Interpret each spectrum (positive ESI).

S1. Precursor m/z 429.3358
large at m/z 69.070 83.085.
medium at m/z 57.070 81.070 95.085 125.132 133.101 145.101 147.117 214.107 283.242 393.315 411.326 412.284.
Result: The ion is C28H45O3+. Confidence 1.00. tR 8.1 min.
Assigned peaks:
  57.070 = C4H9+
  69.070 = C5H9+
  81.070 = C6H9+
  83.085 = C6H11+
  95.085 = C7H11+
  125.132 = C9H17+
  133.101 = C10H13+
  145.101 = C11H13+
  147.117 = C11H15+
  283.242 = C21H31+
  393.315 = C28H41O+ (loss of 2 H2O)
  411.326 = C28H43O2+ (loss of H2O)
Ranked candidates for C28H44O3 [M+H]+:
  6% Ergosterol peroxide, CC(C)C(C)C=CC(C)C1CCC2C1(C)CCC1C23C=CC2(CC(O)CCC12C)OO3
  5% 3beta,5alpha-dihydroxyergosta-7,22-dien-6-one, CC(C)C(C)C=CC(C)C1CCC2C3=CC(=O)C4(O)CC(O)CCC4(C)C3CCC21C
  89% none of these

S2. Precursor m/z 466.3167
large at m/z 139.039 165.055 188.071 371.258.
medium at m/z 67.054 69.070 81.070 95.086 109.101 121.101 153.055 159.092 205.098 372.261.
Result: The ion is C26H44NO6+. Confidence 0.99. tR 7.8 min.
Assigned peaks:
  67.054 = C5H7+
  69.070 = C5H9+
  81.070 = C6H9+
  95.086 = C7H11+
  109.101 = C8H13+
  121.101 = C9H13+
  139.039 = C7H7O3+
  153.055 = C8H9O3+
  165.055 = C9H9O3+
  188.071 = C11H10NO2+
  371.258 = C24H35O3+ (loss of C2H9NO3)

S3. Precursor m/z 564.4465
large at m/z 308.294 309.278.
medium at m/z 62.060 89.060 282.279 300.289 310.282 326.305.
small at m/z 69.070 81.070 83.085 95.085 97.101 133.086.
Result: The ion is C30H62NO8+. Likely class: Fatty Acyls. Confidence 1.00. tR 8.5 min.
Assigned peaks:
  282.279 = C18H36NO+
  300.289 = C18H38NO2+
  308.294 = C20H38NO+
  309.278 = C20H37O2+
  326.305 = C20H40NO2+

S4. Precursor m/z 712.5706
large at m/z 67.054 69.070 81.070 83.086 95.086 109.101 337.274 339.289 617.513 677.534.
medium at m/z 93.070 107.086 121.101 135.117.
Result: Likely formula C41H74O8 ([M+NH4]+, ion C41H78NO8+). Confidence 0.93. tR 10.0 min.
Assigned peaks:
  67.054 = C5H7+
  69.070 = C5H9+
  81.070 = C6H9+
  83.086 = C6H11+
  93.070 = C7H9+
  95.086 = C7H11+
  107.086 = C8H11+
  109.101 = C8H13+
  121.101 = C9H13+
  135.117 = C10H15+
  337.274 = C21H37O3+
  339.289 = C21H39O3+
  617.513 = C39H69O5+ (loss of C2H9NO3)
  677.534 = C41H73O7+ (loss of H2O + NH3)

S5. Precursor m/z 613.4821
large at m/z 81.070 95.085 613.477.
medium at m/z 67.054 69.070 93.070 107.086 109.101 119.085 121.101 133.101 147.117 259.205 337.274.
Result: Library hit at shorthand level: DG 36:6 | C39H64O5 | [M+H]+. Compound class: diacylglycerol. tR 9.7 min.
Assigned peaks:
  67.054 = C5H7+
  69.070 = C5H9+
  81.070 = C6H9+
  93.070 = C7H9+
  95.085 = C7H11+
  107.086 = C8H11+
  109.101 = C8H13+
  119.085 = C9H11+
  121.101 = C9H13+
  133.101 = C10H13+
  147.117 = C11H15+
  259.205 = C18H27O+
  613.477 = precursor

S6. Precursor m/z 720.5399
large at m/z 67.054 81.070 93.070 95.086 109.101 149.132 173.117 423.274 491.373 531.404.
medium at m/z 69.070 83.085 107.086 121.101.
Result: Likely formula C42H70O8 ([M+NH4]+, ion C42H74NO8+). Confidence 0.76. tR 9.9 min.
Assigned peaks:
  67.054 = C5H7+
  69.070 = C5H9+
  81.070 = C6H9+
  83.085 = C6H11+
  93.070 = C7H9+
  95.086 = C7H11+
  107.086 = C8H11+
  109.101 = C8H13+
  121.101 = C9H13+
  149.132 = C11H17+
  173.117 = C9H17O3+
  423.274 = C24H39O6+
  491.373 = C30H51O5+
  531.404 = C33H55O5+

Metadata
Organism: Alternaria
Mass spectrometer: Q Exactive
Preparation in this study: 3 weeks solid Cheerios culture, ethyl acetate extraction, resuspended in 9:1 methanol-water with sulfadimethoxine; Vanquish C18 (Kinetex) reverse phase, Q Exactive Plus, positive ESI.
Time: 3 weeks
Material: fungal culture extract
Method: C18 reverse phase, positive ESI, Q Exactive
Extract: ethyl acetate
Title: Chemical and Genetic Fungal Diversity
MassIVE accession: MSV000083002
